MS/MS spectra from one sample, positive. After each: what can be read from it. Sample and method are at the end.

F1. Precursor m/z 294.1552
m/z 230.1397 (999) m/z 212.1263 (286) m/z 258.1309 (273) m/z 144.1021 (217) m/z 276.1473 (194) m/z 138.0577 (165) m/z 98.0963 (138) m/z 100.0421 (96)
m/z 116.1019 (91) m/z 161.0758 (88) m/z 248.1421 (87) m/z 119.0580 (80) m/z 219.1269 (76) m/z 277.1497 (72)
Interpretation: C12H24NO7+; most likely C12H23NO7 as [M+H]+. No structure assigned. Estimated probability 0.93. It comes off at 4.4 min.
Peaks: m/z 276.1473 C12H22NO6+; m/z 258.1309 C12H20NO5+; m/z 230.1397 C11H20NO4+; m/z 212.1263 C11H18NO3+; m/z 144.1021 C7H14NO2+; m/z 98.0963 C6H12N+

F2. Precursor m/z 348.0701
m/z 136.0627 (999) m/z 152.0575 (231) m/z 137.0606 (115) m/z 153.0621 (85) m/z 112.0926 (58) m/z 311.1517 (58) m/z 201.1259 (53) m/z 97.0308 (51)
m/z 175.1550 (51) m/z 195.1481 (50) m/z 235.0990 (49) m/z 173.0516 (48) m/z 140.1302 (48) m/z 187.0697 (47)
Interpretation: C10H15N5O7P+; most likely C10H14N5O7P as [M+H]+. No structure assigned. Likely class: Purine nucleotides. Estimated probability 0.90. It comes off at 7.4 min.
Chance of each structure for C10H14N5O7P [M+H]+: adenosine 5'-monophosphate, Nc1ncnc2c1ncn2C1OC(COP(=O)(O)O)C(O)C1O (34%); 2'-Adenylic acid, Nc1ncnc2c1ncn2C1OC(CO)C(O)C1OP(=O)(O)O (7%); Alpha-adenosine monophosphate, Nc1ncnc2ncn(C3OC(COP(=O)(O)O)C(O)C3O)c12 (6%); 7-(5-O-phosphono-ribofuranosyl)-7H-purin-2-amine, N=c1nc2ncn(C3OC(COP(=O)(O)O)C(O)C3O)c2c[nH]1 (6%); 9-(5-O-phosphono-ribofuranosyl)-9H-purin-2-amine, Nc1ncc2ncn(C3OC(COP(=O)(O)O)C(O)C3O)c2n1 (3%); not listed (44%)

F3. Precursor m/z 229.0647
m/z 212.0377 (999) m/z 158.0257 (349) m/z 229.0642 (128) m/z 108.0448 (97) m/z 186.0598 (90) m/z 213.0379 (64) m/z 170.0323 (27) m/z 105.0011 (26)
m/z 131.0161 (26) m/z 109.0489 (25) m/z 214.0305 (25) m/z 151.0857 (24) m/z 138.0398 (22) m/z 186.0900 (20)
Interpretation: C9H13N2O3S+; most likely C9H12N2O3S as [M+H]+. No structure assigned. Estimated probability 0.90. It comes off at 9.9 min.
Peaks: m/z 229.0642 C9H13N2O3S+ (precursor); m/z 212.0377 C9H10NO3S+; m/z 186.0598 C8H12NO2S+; m/z 158.0257 C6H8NO2S+; m/z 108.0448 C6H6NO+

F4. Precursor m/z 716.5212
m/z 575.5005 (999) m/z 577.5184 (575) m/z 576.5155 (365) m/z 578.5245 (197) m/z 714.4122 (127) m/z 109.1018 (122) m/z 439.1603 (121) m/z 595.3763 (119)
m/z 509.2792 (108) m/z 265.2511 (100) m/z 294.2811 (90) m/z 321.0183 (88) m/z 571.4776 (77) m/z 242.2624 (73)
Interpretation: Lipid: PE 34:2 (C39H74NO8P, [M+H]+). Sum composition; the individual chains are not resolved. It comes off at 11.2 min.
Peaks: m/z 577.5184 C37H69O4+; m/z 575.5005 C37H67O4+; m/z 571.4776 C37H63O4+; m/z 294.2811 C19H36NO+; m/z 265.2511 C18H33O+; m/z 109.1018 C8H13+

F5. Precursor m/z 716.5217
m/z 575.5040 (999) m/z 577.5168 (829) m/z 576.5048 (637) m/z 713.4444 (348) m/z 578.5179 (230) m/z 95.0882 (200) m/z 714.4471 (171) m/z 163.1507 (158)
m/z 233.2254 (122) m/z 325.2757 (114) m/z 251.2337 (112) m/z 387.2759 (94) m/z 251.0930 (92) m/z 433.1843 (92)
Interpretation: Lipid: PE 34:2 (C39H74NO8P, [M+H]+). It comes off at 11.2 min.
Peaks: m/z 575.5040 C37H67O4+; m/z 325.2757 C20H37O3+; m/z 251.0930 C13H15O5+; m/z 233.2254 C17H29+

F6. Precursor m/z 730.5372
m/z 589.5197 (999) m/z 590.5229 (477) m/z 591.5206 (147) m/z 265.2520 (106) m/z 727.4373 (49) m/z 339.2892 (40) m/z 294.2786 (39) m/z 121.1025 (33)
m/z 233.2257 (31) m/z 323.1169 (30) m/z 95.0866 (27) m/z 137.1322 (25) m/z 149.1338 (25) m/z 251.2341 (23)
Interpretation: Fragments are those of a phosphatidylethanolamine. Mass fits PE 35:2, C40H76NO8P, as [M+H]+. Sum composition; the individual chains are not resolved. It comes off at 11.8 min.
Peaks: m/z 589.5197 C38H69O4+; m/z 265.2520 C18H33O+

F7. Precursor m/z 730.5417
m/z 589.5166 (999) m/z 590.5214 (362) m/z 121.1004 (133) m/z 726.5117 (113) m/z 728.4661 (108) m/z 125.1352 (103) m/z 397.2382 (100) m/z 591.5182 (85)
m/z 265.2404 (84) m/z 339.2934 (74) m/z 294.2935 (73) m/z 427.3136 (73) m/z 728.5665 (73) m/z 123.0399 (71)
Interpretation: Lipid: PE 35:2 (C40H76NO8P, [M+H]+). It comes off at 12.5 min.
Peaks: m/z 589.5166 C38H69O4+; m/z 427.3136 C21H48O6P+; m/z 121.1004 C9H13+

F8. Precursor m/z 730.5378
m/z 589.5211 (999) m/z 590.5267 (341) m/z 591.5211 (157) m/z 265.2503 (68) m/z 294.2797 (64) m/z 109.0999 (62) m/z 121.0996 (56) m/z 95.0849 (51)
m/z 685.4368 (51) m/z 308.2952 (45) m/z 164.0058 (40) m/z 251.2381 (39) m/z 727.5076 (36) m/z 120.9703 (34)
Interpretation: PE 35:2, C40H76NO8P, [M+H]+; phosphatidylethanolamine by its class-specific fragments. It comes off at 14.3 min.
Peaks: m/z 589.5211 C38H69O4+; m/z 308.2952 C20H38NO+; m/z 294.2797 C19H36NO+; m/z 265.2503 C18H33O+; m/z 121.0996 C9H13+; m/z 109.0999 C8H13+; m/z 95.0849 C7H11+

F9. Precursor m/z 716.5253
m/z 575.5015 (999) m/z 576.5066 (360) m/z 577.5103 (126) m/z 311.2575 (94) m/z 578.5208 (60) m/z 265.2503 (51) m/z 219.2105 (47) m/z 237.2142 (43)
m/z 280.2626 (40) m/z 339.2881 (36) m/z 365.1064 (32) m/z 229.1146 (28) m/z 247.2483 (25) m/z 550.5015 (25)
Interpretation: Lipid: PE 34:2 (C39H74NO8P, [M+H]+). Sum composition; the individual chains are not resolved. It comes off at 14.4 min.
Peaks: m/z 575.5015 C37H67O4+; m/z 311.2575 C19H35O3+; m/z 265.2503 C18H33O+; m/z 219.2105 C16H27+

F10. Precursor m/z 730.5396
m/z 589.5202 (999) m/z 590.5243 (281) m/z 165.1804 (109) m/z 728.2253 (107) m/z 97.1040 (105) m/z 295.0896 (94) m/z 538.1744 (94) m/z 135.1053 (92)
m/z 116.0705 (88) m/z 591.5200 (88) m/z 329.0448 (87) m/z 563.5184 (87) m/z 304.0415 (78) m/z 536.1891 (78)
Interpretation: phosphatidylethanolamine; PE 35:2; C40H76NO8P; [M+H]+. Sum composition; the individual chains are not resolved. It comes off at 18.7 min.
Peaks: m/z 589.5202 C38H69O4+; m/z 563.5184 C33H72O4P+; m/z 116.0705 C5H10NO2+

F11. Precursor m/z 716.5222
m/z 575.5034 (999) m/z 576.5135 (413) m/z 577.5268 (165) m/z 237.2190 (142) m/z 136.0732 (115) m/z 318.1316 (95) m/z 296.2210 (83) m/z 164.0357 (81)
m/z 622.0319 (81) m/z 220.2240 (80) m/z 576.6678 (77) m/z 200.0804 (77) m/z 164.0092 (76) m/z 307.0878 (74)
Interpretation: Lipid: PE 34:2 (C39H74NO8P, [M+H]+). Sum composition; the individual chains are not resolved. It comes off at 18.7 min.
Peaks: m/z 575.5034 C37H67O4+; m/z 296.2210 C17H30NO3+; m/z 237.2190 C16H29O+; m/z 164.0357 C8H6NO3+; m/z 164.0092 C4H7NO4P+

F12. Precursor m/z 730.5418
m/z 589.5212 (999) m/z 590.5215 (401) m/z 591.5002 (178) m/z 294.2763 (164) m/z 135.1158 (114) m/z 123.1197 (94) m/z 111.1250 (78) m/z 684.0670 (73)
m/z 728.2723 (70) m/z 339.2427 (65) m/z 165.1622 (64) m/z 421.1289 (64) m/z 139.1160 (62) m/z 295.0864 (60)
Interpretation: Lipid: PE 35:2 (C40H76NO8P, [M+H]+). It comes off at 18.7 min.
Peaks: m/z 591.5002 C37H67O5+; m/z 589.5212 C38H69O4+; m/z 294.2763 C19H36NO+; m/z 165.1622 C12H21+; m/z 135.1158 C10H15+

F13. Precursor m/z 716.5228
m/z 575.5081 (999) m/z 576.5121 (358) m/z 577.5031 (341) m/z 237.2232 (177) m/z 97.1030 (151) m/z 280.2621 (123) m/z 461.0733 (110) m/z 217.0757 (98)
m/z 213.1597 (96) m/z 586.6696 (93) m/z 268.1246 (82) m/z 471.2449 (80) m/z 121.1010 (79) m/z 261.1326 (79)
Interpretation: Lipid: PE 34:2 (C39H74NO8P, [M+H]+). Sum composition; the individual chains are not resolved. It comes off at 18.7 min.
Peaks: m/z 575.5081 C37H67O4+; m/z 280.2621 C18H34NO+; m/z 237.2232 C16H29O+; m/z 121.1010 C9H13+; m/z 97.1030 C7H13+

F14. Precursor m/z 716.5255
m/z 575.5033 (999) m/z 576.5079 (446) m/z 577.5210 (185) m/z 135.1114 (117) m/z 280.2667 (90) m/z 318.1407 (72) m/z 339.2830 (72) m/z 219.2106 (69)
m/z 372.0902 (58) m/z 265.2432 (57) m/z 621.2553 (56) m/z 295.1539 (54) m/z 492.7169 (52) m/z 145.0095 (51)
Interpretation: [M+H]+ of PE 34:2, C39H74NO8P (rule-based lipid annotation). It comes off at 18.8 min.
Peaks: m/z 577.5210 C37H69O4+; m/z 575.5033 C37H67O4+; m/z 295.1539 C16H23O5+; m/z 280.2667 C18H34NO+; m/z 219.2106 C16H27+

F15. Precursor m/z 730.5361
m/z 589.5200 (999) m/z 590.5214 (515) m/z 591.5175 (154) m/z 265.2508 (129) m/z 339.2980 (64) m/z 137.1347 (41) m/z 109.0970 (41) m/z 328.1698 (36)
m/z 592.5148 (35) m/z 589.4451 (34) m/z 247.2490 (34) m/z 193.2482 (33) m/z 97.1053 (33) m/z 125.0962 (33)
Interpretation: Level 3: PE 35:2 | C40H76NO8P | [M+H]+. It comes off at 18.9 min.
Peaks: m/z 589.5200 C38H69O4+; m/z 265.2508 C18H33O+

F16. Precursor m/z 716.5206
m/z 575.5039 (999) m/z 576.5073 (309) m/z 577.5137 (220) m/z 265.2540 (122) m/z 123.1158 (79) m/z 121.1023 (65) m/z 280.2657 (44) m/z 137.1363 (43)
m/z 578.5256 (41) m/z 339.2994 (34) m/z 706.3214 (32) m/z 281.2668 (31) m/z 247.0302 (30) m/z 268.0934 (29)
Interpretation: phosphatidylethanolamine; PE 34:2; C39H74NO8P; [M+H]+. Sum composition; the individual chains are not resolved. It comes off at 18.9 min.
Peaks: m/z 575.5039 C37H67O4+; m/z 280.2657 C18H34NO+; m/z 265.2540 C18H33O+; m/z 123.1158 C9H15+; m/z 121.1023 C9H13+

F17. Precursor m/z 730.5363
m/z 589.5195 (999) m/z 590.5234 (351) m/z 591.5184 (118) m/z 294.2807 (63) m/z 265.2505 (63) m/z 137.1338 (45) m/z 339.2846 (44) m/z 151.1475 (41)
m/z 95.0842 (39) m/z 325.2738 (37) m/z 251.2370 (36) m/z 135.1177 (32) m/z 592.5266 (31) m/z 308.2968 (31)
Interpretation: PE 35:2, C40H76NO8P, [M+H]+; phosphatidylethanolamine by its class-specific fragments. Sum composition; the individual chains are not resolved. It comes off at 19.2 min.
Peaks: m/z 589.5195 C38H69O4+; m/z 294.2807 C19H36NO+; m/z 265.2505 C18H33O+; m/z 151.1475 C11H19+; m/z 137.1338 C10H17+

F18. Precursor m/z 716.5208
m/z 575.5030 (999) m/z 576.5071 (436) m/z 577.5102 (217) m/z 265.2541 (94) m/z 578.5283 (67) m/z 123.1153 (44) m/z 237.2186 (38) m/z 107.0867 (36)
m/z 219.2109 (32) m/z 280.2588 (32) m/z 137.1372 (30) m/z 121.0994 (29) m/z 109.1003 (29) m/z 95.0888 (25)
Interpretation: Level 3: PE 34:2 | C39H74NO8P | [M+H]+. Only the total of carbons and double bonds is known. It comes off at 19.2 min.
Peaks: m/z 575.5030 C37H67O4+; m/z 265.2541 C18H33O+; m/z 123.1153 C9H15+

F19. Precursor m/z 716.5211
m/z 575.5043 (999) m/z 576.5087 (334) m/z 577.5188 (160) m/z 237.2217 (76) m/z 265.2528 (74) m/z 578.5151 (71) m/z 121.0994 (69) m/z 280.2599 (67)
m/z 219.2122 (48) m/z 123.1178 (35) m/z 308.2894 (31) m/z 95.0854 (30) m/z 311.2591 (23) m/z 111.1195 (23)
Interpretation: phosphatidylethanolamine; PE 34:2; C39H74NO8P; [M+H]+. It comes off at 19.3 min.
Peaks: m/z 577.5188 C37H69O4+; m/z 575.5043 C37H67O4+; m/z 265.2528 C18H33O+; m/z 237.2217 C16H29O+; m/z 219.2122 C16H27+; m/z 121.0994 C9H13+

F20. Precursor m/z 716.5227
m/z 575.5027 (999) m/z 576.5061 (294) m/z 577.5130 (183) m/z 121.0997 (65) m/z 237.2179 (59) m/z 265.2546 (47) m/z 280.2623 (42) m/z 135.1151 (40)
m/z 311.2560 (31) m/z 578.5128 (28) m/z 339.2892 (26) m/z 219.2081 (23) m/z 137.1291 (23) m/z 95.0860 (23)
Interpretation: PE 34:2, C39H74NO8P, [M+H]+; phosphatidylethanolamine by its class-specific fragments. Sum composition; the individual chains are not resolved. It comes off at 19.4 min.
Peaks: m/z 575.5027 C37H67O4+; m/z 280.2623 C18H34NO+; m/z 265.2546 C18H33O+; m/z 121.0997 C9H13+

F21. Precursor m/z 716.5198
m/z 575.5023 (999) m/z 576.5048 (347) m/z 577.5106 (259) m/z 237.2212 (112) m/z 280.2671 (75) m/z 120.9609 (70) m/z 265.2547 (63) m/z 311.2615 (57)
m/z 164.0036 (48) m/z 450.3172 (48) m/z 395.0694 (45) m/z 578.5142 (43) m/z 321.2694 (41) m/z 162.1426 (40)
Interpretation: PE 34:2, C39H74NO8P, [M+H]+; phosphatidylethanolamine by its class-specific fragments. It comes off at 20.0 min.
Peaks: m/z 575.5023 C37H67O4+; m/z 450.3172 C26H44NO5+; m/z 265.2547 C18H33O+; m/z 237.2212 C16H29O+

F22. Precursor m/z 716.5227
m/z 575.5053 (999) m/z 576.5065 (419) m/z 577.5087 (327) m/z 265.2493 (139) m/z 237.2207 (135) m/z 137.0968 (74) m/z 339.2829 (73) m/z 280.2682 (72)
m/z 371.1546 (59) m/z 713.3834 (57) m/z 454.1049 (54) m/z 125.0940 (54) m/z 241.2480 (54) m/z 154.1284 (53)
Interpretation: phosphatidylethanolamine; PE 34:2; C39H74NO8P; [M+H]+. Only the total of carbons and double bonds is known. It comes off at 20.0 min.
Peaks: m/z 575.5053 C37H67O4+; m/z 237.2207 C16H29O+; m/z 137.0968 C9H13O+

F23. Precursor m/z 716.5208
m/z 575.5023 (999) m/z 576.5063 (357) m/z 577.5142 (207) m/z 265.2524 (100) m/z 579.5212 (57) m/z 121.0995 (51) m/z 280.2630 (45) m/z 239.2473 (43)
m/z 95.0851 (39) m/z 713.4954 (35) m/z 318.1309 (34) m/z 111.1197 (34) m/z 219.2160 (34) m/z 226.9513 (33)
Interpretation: Level 3: PE 34:2 | C39H74NO8P | [M+H]+. Only the total of carbons and double bonds is known. It comes off at 20.5 min.
Peaks: m/z 575.5023 C37H67O4+; m/z 280.2630 C18H34NO+; m/z 265.2524 C18H33O+; m/z 121.0995 C9H13+

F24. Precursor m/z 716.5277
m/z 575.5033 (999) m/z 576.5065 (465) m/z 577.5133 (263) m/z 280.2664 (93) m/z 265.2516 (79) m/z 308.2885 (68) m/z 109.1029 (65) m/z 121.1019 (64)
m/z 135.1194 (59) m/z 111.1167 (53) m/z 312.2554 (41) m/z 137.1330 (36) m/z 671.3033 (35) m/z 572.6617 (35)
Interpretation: C39H75NO8P+; most likely C39H74NO8P as [M+H]+. No structure assigned. Estimated probability 0.92. It comes off at 20.5 min.
Peaks: m/z 575.5033 C37H67O4+; m/z 312.2554 C18H34NO3+; m/z 280.2664 C18H34NO+; m/z 265.2516 C18H33O+; m/z 121.1019 C9H13+; m/z 111.1167 C8H15+; m/z 109.1029 C8H13+

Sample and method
Organism listed for the study: Colostethus panamansis
Mass spectrometer: maXis
This injection: extract: ethyl acetate; setting: dorsal skin; medium: R2A broth
Title: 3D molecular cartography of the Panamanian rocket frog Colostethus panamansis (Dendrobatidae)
